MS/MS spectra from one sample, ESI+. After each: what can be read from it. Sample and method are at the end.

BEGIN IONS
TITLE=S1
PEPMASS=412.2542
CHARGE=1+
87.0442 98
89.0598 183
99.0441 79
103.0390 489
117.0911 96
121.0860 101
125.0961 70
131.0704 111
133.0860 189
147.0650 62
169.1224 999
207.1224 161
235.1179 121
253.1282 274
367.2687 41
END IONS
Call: C18H38NO9+; most likely C18H34O9 as [M+NH4]+. No structure assigned. Class: Carboxylic acids and derivatives. RT = 6.2 min.
Peak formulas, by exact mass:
- m/z 253.1282 C10H21O7+
- m/z 235.1179 C10H19O6+
- m/z 207.1224 C9H19O5+
- m/z 169.1224 C10H17O2+
- m/z 147.0650 C6H11O4+
- m/z 133.0860 C6H13O3+
- m/z 131.0704 C6H11O3+
- m/z 125.0961 C8H13O+
- m/z 121.0860 C5H13O3+
- m/z 117.0911 C6H13O2+
- m/z 103.0390 C4H7O3+
- m/z 99.0441 C5H7O2+
- m/z 89.0598 C4H9O2+
- m/z 87.0442 C4H7O2+

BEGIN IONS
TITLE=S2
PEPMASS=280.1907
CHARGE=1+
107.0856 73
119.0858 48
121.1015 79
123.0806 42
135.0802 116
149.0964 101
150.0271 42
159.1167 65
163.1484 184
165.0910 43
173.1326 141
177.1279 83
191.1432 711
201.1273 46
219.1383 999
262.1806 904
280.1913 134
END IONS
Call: The ion is C16H26NO3+. RT = 6.2 min.
Peak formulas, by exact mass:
- m/z 280.1913 precursor
- m/z 262.1806 C16H24NO2+
- m/z 219.1383 C14H19O2+
- m/z 201.1273 C14H17O+
- m/z 191.1432 C13H19O+
- m/z 177.1279 C12H17O+
- m/z 173.1326 C13H17+
- m/z 165.0910 C10H13O2+
- m/z 163.1484 C12H19+
- m/z 159.1167 C12H15+
- m/z 149.0964 C10H13O+
- m/z 135.0802 C9H11O+
- m/z 123.0806 C8H11O+
- m/z 121.1015 C9H13+
- m/z 119.0858 C9H11+
- m/z 107.0856 C8H11+

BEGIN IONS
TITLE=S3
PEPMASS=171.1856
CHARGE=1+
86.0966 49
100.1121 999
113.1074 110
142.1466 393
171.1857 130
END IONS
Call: C10H23N2+; most likely C10H22N2 as [M+H]+. No structure assigned. RT = 6.3 min.
Chance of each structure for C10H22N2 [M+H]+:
- 0.17 N,N,N',N'-tetraethylethene-1,2-diamine, CCN(C=CN(CC)CC)CC
- 0.83 none of these
Peak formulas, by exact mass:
- m/z 171.1857 precursor
- m/z 113.1074 C6H13N2+
- m/z 100.1121 C6H14N+
- m/z 86.0966 C5H12N+

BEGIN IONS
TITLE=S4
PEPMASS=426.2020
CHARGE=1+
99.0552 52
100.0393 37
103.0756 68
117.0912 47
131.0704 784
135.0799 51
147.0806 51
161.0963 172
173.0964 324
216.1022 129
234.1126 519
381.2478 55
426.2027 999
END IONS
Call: The ion is C23H28N3O5+. RT = 6.3 min.
Peak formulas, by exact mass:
- m/z 426.2027 precursor
- m/z 234.1126 C13H16NO3+
- m/z 216.1022 C13H14NO2+
- m/z 173.0964 C12H13O+
- m/z 161.0963 C11H13O+
- m/z 147.0806 C10H11O+
- m/z 135.0799 C9H11O+
- m/z 131.0704 C6H11O3+
- m/z 117.0912 C6H13O2+
- m/z 103.0756 C5H11O2+
- m/z 100.0393 C4H6NO2+
- m/z 99.0552 C4H7N2O+

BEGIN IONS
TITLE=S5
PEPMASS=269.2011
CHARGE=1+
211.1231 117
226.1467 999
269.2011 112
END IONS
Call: C18H25N2+; most likely C18H24N2 as [M+H]+. No structure assigned. RT = 6.3 min.
Chance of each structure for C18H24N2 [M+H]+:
- 0.22 4-N-phenyl-1-N,4-N-di(propan-2-yl)benzene-1,4-diamine, CC(C)Nc1ccc(N(c2ccccc2)C(C)C)cc1
- 0.03 N-propan-2-yl-4-[4-(propan-2-ylamino)phenyl]aniline, CC(C)Nc1ccc(-c2ccc(NC(C)C)cc2)cc1
- 0.75 none of these
Peak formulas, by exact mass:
- m/z 269.2011 precursor
- m/z 226.1467 C15H18N2+•
- m/z 211.1231 C14H15N2+

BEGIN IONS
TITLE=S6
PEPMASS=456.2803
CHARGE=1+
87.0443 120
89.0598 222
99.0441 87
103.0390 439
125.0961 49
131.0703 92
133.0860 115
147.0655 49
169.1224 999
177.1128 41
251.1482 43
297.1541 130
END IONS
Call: C20H42NO10+; most likely C20H38O10 as [M+NH4]+. No structure assigned. RT = 6.3 min.
Peak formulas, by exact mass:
- m/z 297.1541 C12H25O8+
- m/z 251.1482 C11H23O6+
- m/z 177.1128 C8H17O4+
- m/z 169.1224 C10H17O2+
- m/z 147.0655 C6H11O4+
- m/z 133.0860 C6H13O3+
- m/z 131.0703 C6H11O3+
- m/z 125.0961 C8H13O+
- m/z 103.0390 C4H7O3+
- m/z 99.0441 C5H7O2+
- m/z 89.0598 C4H9O2+
- m/z 87.0443 C4H7O2+

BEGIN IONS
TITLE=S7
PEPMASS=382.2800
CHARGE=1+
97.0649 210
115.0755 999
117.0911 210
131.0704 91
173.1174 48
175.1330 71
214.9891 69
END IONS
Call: C18H40NO7+; most likely C18H36O7 as [M+NH4]+. No structure assigned. RT = 6.3 min.
Chance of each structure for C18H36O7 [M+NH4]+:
- 0.07 CC(O)COC(C)COC(C)COC(C)COC(C)COCC1CO1 (in silico)
- 0.04 CC(O)COC(C)COCC(C)OCC(C)OCC1COC(C)(C)O1
- 0.03 CC(=O)COCC(C)OCC(C)OCC(C)OCC(C)OCC(C)O (in silico)
- 0.86 none of these
Peak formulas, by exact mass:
- m/z 175.1330 C9H19O3+
- m/z 173.1174 C9H17O3+
- m/z 131.0704 C6H11O3+
- m/z 117.0911 C6H13O2+
- m/z 115.0755 C6H11O2+
- m/z 97.0649 C6H9O+

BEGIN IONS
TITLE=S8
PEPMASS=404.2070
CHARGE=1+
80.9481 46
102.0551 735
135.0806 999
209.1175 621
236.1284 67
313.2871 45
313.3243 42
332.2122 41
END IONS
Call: C22H30NO6+; most likely C22H29NO6 as [M+H]+. No structure assigned. RT = 6.4 min.
Peak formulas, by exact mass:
- m/z 236.1284 C13H18NO3+
- m/z 209.1175 C12H17O3+
- m/z 135.0806 C9H11O+
- m/z 102.0551 C4H8NO2+

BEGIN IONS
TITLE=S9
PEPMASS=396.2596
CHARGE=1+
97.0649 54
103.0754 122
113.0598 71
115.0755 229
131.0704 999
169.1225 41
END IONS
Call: Ion formula probably C18H38NO8+. RT = 6.4 min.
Peak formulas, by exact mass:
- m/z 169.1225 C10H17O2+
- m/z 131.0704 C6H11O3+
- m/z 115.0755 C6H11O2+
- m/z 113.0598 C6H9O2+
- m/z 103.0754 C5H11O2+
- m/z 97.0649 C6H9O+

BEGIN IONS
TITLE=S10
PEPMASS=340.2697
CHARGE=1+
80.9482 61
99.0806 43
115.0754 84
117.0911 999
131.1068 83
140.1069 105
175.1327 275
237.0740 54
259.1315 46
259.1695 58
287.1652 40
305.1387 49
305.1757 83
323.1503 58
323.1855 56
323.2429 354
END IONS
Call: C16H38NO6+; most likely C16H34O6 as [M+NH4]+. No structure assigned. Class: Organooxygen compounds. RT = 6.5 min.
Chance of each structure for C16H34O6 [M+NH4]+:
- 0.17 COCC(C)OCC(C)OCC(C)OCC(C)OCC(C)O
- 0.14 COCCCOCCCOCCCOCCCOCCCO (in silico)
- 0.12 COC(C)COC(C)COC(C)COC(C)COC(C)CO
- 0.57 none of these
Peak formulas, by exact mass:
- m/z 323.2429 C16H35O6+
- m/z 175.1327 C9H19O3+
- m/z 131.1068 C7H15O2+
- m/z 117.0911 C6H13O2+
- m/z 115.0754 C6H11O2+
- m/z 99.0806 C6H11O+

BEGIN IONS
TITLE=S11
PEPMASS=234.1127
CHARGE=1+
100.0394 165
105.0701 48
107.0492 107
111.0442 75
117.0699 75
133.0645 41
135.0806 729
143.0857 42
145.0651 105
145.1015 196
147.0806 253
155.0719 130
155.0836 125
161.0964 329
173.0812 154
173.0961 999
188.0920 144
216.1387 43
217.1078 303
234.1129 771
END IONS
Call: C13H16NO3+; most likely C13H15NO3 as [M+H]+. No structure assigned. RT = 6.5 min.
Peak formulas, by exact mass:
- m/z 234.1129 precursor
- m/z 173.0961 C12H13O+
- m/z 161.0964 C11H13O+
- m/z 147.0806 C10H11O+
- m/z 145.1015 C11H13+
- m/z 145.0651 C10H9O+
- m/z 143.0857 C11H11+
- m/z 135.0806 C9H11O+
- m/z 133.0645 C9H9O+
- m/z 117.0699 C9H9+
- m/z 111.0442 C6H7O2+
- m/z 107.0492 C7H7O+
- m/z 105.0701 C8H9+
- m/z 100.0394 C4H6NO2+

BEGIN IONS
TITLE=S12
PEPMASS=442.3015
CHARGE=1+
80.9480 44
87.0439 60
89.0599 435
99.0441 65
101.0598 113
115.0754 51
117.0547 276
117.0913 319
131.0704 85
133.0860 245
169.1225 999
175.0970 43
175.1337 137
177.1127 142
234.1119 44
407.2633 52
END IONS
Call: C20H44NO9+; most likely C20H40O9 as [M+NH4]+. No structure assigned. RT = 6.5 min.
Peak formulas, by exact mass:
- m/z 407.2633 C20H39O8+
- m/z 234.1119 C13H16NO3+
- m/z 177.1127 C8H17O4+
- m/z 175.1337 C9H19O3+
- m/z 175.0970 C8H15O4+
- m/z 169.1225 C10H17O2+
- m/z 133.0860 C6H13O3+
- m/z 131.0704 C6H11O3+
- m/z 117.0913 C6H13O2+
- m/z 117.0547 C5H9O3+
- m/z 115.0754 C6H11O2+
- m/z 101.0598 C5H9O2+
- m/z 99.0441 C5H7O2+
- m/z 89.0599 C4H9O2+
- m/z 87.0439 C4H7O2+

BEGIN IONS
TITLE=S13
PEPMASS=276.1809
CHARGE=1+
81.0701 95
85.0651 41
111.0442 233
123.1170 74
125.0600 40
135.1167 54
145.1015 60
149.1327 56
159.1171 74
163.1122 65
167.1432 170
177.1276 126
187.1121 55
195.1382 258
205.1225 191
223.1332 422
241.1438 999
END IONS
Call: Level 3: related to the [M+NH4]+ ion of 4-Oxododecanedioic acid, O=C(O)CCCCCCCC(=O)CCC(=O)O, with +CH2 (+14.0157 Da). Likely C13H22O5, observed as [M+NH4]+. Probably one more CH2 (methylated form or homolog); the site is not known. The link is tentative. RT = 6.5 min.
Peak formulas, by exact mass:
- m/z 241.1438 C13H21O4+
- m/z 223.1332 C13H19O3+
- m/z 205.1225 C13H17O2+
- m/z 195.1382 C12H19O2+
- m/z 187.1121 C13H15O+
- m/z 177.1276 C12H17O+
- m/z 167.1432 C11H19O+
- m/z 163.1122 C11H15O+
- m/z 159.1171 C12H15+
- m/z 149.1327 C11H17+
- m/z 145.1015 C11H13+
- m/z 135.1167 C10H15+
- m/z 125.0600 C7H9O2+
- m/z 123.1170 C9H15+
- m/z 111.0442 C6H7O2+
- m/z 85.0651 C5H9O+

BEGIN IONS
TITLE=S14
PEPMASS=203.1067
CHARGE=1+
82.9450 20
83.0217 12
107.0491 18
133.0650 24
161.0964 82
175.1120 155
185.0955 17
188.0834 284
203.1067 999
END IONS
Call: The ion is C13H15O2+. RT = 6.6 min.
Peak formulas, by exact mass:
- m/z 203.1067 precursor
- m/z 188.0834 C12H12O2+•
- m/z 185.0955 C13H13O+
- m/z 175.1120 C12H15O+
- m/z 161.0964 C11H13O+
- m/z 133.0650 C9H9O+
- m/z 107.0491 C7H7O+

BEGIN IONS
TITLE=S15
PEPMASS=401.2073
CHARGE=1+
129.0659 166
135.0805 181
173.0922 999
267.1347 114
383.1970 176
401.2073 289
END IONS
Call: C22H29N2O5+; most likely C22H28N2O5 as [M+H]+. No structure assigned. RT = 6.6 min.
Peak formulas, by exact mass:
- m/z 401.2073 precursor
- m/z 383.1970 C22H27N2O4+
- m/z 267.1347 C13H19N2O4+
- m/z 173.0922 C7H13N2O3+
- m/z 135.0805 C9H11O+
- m/z 129.0659 C5H9N2O2+

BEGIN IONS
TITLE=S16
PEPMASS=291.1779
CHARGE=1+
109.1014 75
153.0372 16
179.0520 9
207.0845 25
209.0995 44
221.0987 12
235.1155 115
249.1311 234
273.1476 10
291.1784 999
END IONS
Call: The ion is C18H27OS+. RT = 6.7 min.
Peak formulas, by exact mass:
- m/z 291.1784 precursor
- m/z 249.1311 C15H21OS+
- m/z 235.1155 C14H19OS+
- m/z 221.0987 C13H17OS+
- m/z 209.0995 C12H17OS+
- m/z 207.0845 C12H15OS+
- m/z 179.0520 C10H11OS+
- m/z 153.0372 C8H9OS+
- m/z 109.1014 C8H13+

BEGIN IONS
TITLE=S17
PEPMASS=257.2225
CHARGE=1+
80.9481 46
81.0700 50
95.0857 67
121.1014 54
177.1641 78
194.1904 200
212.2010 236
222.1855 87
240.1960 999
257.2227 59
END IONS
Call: C14H29N2O2+; most likely C14H28N2O2 as [M+H]+. No structure assigned. RT = 6.7 min.
Chance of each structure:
- 0.44 tetradecanediamide, NC(=O)CCCCCCCCCCCCC(N)=O as [M+H]+
- 0.07 13-cyanotridecanoic acid, N#CCCCCCCCCCCCCC(=O)O as [M+NH4]+
- 0.49 none of these
Peak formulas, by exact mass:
- m/z 257.2227 precursor
- m/z 240.1960 C14H26NO2+
- m/z 222.1855 C14H24NO+
- m/z 212.2010 C13H26NO+
- m/z 194.1904 C13H24N+
- m/z 177.1641 C13H21+
- m/z 121.1014 C9H13+
- m/z 95.0857 C7H11+
- m/z 81.0700 C6H9+

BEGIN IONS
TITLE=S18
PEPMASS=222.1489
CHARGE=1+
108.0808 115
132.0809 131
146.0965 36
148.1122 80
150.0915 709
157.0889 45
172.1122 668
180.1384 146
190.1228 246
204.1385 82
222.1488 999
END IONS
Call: The ion is C13H20NO2+. RT = 6.8 min.
Peak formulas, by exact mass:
- m/z 222.1488 precursor
- m/z 204.1385 C13H18NO+
- m/z 190.1228 C12H16NO+
- m/z 180.1384 C11H18NO+
- m/z 172.1122 C12H14N+
- m/z 150.0915 C9H12NO+
- m/z 148.1122 C10H14N+
- m/z 146.0965 C10H12N+
- m/z 132.0809 C9H10N+
- m/z 108.0808 C7H10N+

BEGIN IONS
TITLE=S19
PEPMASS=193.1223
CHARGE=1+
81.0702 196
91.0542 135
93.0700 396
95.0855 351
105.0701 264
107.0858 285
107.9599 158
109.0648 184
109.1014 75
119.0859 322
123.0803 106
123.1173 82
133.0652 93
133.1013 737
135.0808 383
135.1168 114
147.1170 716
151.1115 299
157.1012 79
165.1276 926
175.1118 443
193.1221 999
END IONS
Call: The ion is C12H17O2+. May be an in-source fragment. RT = 6.9 min.
Peak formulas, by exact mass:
- m/z 193.1221 precursor
- m/z 175.1118 C12H15O+
- m/z 165.1276 C11H17O+
- m/z 157.1012 C12H13+
- m/z 151.1115 C10H15O+
- m/z 147.1170 C11H15+
- m/z 135.1168 C10H15+
- m/z 135.0808 C9H11O+
- m/z 133.1013 C10H13+
- m/z 133.0652 C9H9O+
- m/z 123.1173 C9H15+
- m/z 123.0803 C8H11O+
- m/z 119.0859 C9H11+
- m/z 109.1014 C8H13+
- m/z 109.0648 C7H9O+
- m/z 107.0858 C8H11+
- m/z 105.0701 C8H9+
- m/z 95.0855 C7H11+
- m/z 93.0700 C7H9+
- m/z 91.0542 C7H7+
- m/z 81.0702 C6H9+

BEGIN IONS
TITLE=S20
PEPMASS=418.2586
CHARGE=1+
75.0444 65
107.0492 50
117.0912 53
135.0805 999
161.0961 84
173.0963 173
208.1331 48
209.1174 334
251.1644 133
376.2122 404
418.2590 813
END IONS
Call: The ion is C24H36NO5+. RT = 6.9 min.
Peak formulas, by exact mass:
- m/z 418.2590 precursor
- m/z 376.2122 C21H30NO5+
- m/z 251.1644 C15H23O3+
- m/z 209.1174 C12H17O3+
- m/z 208.1331 C12H18NO2+
- m/z 173.0963 C12H13O+
- m/z 161.0961 C11H13O+
- m/z 135.0805 C9H11O+
- m/z 117.0912 C6H13O2+
- m/z 107.0492 C7H7O+
- m/z 75.0444 C3H7O2+

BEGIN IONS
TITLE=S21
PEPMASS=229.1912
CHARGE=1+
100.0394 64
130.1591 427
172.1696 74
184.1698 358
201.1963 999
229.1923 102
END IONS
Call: C12H25N2O2+; most likely C12H24N2O2 as [M+H]+. No structure assigned. RT = 7.0 min.
Peak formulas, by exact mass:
- m/z 229.1923 precursor
- m/z 201.1963 C11H25N2O+
- m/z 184.1698 C11H22NO+
- m/z 172.1696 C10H22NO+
- m/z 130.1591 C8H20N+
- m/z 100.0394 C4H6NO2+

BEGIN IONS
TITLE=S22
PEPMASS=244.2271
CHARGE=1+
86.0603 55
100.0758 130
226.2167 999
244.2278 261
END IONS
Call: C14H30NO2+; most likely C14H29NO2 as [M+H]+. No structure assigned. RT = 7.0 min.
Peak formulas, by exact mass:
- m/z 244.2278 precursor
- m/z 226.2167 C14H28NO+
- m/z 100.0758 C5H10NO+
- m/z 86.0603 C4H8NO+

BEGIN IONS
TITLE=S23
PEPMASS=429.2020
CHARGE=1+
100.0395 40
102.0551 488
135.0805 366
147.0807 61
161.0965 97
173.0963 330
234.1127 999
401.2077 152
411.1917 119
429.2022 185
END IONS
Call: Ion formula probably C23H29N2O6+. RT = 7.1 min.
Peak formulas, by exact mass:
- m/z 429.2022 precursor
- m/z 411.1917 C23H27N2O5+
- m/z 401.2077 C22H29N2O5+
- m/z 234.1127 C13H16NO3+
- m/z 173.0963 C12H13O+
- m/z 161.0965 C11H13O+
- m/z 147.0807 C10H11O+
- m/z 135.0805 C9H11O+
- m/z 102.0551 C4H8NO2+
- m/z 100.0395 C4H6NO2+

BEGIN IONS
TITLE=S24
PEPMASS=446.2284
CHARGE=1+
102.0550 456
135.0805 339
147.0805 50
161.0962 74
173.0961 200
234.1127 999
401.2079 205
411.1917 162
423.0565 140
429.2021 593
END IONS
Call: The ion is C23H32N3O6+. RT = 7.1 min.
Peak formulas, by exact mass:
- m/z 429.2021 C23H29N2O6+
- m/z 411.1917 C23H27N2O5+
- m/z 401.2079 C22H29N2O5+
- m/z 234.1127 C13H16NO3+
- m/z 173.0961 C12H13O+
- m/z 161.0962 C11H13O+
- m/z 147.0805 C10H11O+
- m/z 135.0805 C9H11O+
- m/z 102.0550 C4H8NO2+

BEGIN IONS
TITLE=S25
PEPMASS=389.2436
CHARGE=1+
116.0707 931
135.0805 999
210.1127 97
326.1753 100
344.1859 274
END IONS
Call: C22H33N2O4+; most likely C22H29NO4 as [M+NH4]+. No structure assigned. RT = 7.1 min.
Peak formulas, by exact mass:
- m/z 344.1859 C20H26NO4+
- m/z 326.1753 C20H24NO3+
- m/z 210.1127 C11H16NO3+
- m/z 135.0805 C9H11O+
- m/z 116.0707 C5H10NO2+

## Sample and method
Source given for the study: Ocean Environmental Samples
MS platform: Q Exactive
This injection: method: Q Exactive
Data set: 220420 EcoHABMBARI0421 EnvMetabOrbi
Tags: Ocean
